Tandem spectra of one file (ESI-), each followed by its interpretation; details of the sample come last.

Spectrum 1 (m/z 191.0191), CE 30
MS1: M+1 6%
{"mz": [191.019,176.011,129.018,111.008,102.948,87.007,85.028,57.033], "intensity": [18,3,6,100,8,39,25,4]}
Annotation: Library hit: Citric acid; C6H8O7; [M-H]-; O=C(O)CC(O)(CC(=O)O)C(=O)O. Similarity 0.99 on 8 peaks. RT 794 s.
Assigned peaks: 191.019 = precursor; 129.018 = C5H5O4-; 111.008 = C5H3O3-; 87.007 = C3H3O3-; 85.028 = C4H5O2-; 57.033 = C3H5O-

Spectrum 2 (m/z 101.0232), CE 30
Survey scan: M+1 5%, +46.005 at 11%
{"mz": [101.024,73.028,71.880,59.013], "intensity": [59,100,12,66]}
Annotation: The ion is C4H5O3-. RT 784 s.
Assigned peaks: 101.024 = precursor; 73.028 = C3H5O2-; 59.013 = C2H3O2-

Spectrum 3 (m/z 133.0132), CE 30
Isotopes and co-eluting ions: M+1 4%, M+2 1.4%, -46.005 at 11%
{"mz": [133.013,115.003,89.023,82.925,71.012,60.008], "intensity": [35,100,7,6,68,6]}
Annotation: The ion is C4H5O5-. RT 785 s.
Assigned peaks: 133.013 = precursor; 115.003 = C4H3O4-; 89.023 = C3H5O3-; 71.012 = C3H3O2-

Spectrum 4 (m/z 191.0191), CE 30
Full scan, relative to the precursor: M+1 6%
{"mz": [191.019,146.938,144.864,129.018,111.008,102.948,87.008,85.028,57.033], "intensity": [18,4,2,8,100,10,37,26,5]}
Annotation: Putatively Citric acid (C6H8O7, [M-H]-): O=C(O)CC(O)(CC(=O)O)C(=O)O Stereochemistry is not determined. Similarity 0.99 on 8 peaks. RT 783 s.
Assigned peaks: 191.019 = precursor; 129.018 = C5H5O4-; 111.008 = C5H3O3-; 87.008 = C3H3O3-; 85.028 = C4H5O2-; 57.033 = C3H5O-

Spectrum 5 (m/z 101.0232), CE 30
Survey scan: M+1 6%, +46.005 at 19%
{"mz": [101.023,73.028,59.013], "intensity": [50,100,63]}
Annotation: The ion is C4H5O3-. RT 794 s.
Assigned peaks: 101.023 = precursor; 73.028 = C3H5O2-; 59.013 = C2H3O2-

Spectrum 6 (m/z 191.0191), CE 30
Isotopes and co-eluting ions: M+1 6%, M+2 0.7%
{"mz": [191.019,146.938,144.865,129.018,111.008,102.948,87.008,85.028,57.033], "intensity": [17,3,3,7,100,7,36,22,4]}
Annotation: Putatively Citric acid (C6H8O7, [M-H]-): O=C(O)CC(O)(CC(=O)O)C(=O)O. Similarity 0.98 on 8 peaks. RT 790 s.
Assigned peaks: 191.019 = precursor; 129.018 = C5H5O4-; 111.008 = C5H3O3-; 87.008 = C3H3O3-; 85.028 = C4H5O2-; 57.033 = C3H5O-

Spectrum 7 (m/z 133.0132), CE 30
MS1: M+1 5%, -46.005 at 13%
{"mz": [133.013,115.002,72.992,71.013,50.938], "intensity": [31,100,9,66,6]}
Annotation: The ion is C4H5O5-. RT 792 s.
Assigned peaks: 133.013 = precursor; 115.002 = C4H3O4-; 72.992 = C2HO3-; 71.013 = C3H3O2-

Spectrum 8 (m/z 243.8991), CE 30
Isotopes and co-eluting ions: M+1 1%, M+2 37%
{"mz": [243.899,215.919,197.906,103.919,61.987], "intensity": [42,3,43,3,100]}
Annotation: No annotation. RT 783 s.

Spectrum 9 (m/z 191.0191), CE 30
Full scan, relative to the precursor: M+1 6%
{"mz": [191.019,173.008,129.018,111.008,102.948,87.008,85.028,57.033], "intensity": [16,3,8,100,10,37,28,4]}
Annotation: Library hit: Citric acid; C6H8O7; [M-H]-; O=C(O)CC(O)(CC(=O)O)C(=O)O. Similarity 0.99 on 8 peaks. RT 797 s.
Assigned peaks: 191.019 = precursor; 173.008 = C6H5O6-; 129.018 = C5H5O4-; 111.008 = C5H3O3-; 87.008 = C3H3O3-; 85.028 = C4H5O2-; 57.033 = C3H5O-

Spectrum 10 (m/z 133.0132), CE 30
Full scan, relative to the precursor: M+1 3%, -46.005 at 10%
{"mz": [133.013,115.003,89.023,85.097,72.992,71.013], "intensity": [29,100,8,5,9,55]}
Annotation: The ion is C4H5O5-. RT 789 s.
Assigned peaks: 133.013 = precursor; 115.003 = C4H3O4-; 89.023 = C3H5O3-; 72.992 = C2HO3-; 71.013 = C3H3O2-

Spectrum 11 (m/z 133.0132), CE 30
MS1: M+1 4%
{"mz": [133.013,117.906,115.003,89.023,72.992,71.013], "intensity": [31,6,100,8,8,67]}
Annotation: The ion is C4H5O5-. RT 782 s.
Assigned peaks: 133.013 = precursor; 115.003 = C4H3O4-; 89.023 = C3H5O3-; 72.992 = C2HO3-; 71.013 = C3H3O2-

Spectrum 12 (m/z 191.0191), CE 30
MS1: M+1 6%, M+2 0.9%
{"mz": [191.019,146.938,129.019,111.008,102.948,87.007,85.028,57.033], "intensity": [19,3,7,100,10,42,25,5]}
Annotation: C6H8O7, seen as [M-H]-. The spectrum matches Citric acid, OC(=O)CC(O)(CC(=O)O)C(=O)O (MSI level 2). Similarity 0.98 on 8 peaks. RT 787 s.
Assigned peaks: 191.019 = precursor; 129.019 = C5H5O4-; 111.008 = C5H3O3-; 87.007 = C3H3O3-; 85.028 = C4H5O2-; 57.033 = C3H5O-

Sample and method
Organism: Arabidopsis thaliana
Acquired on: Thermo Q Exactive HF hybrid Orbitrap
Material: plant tissue
Method: HILIC amide, negative mode
Study: Arabidopsis Nit1 knockout metabolomics
Accession: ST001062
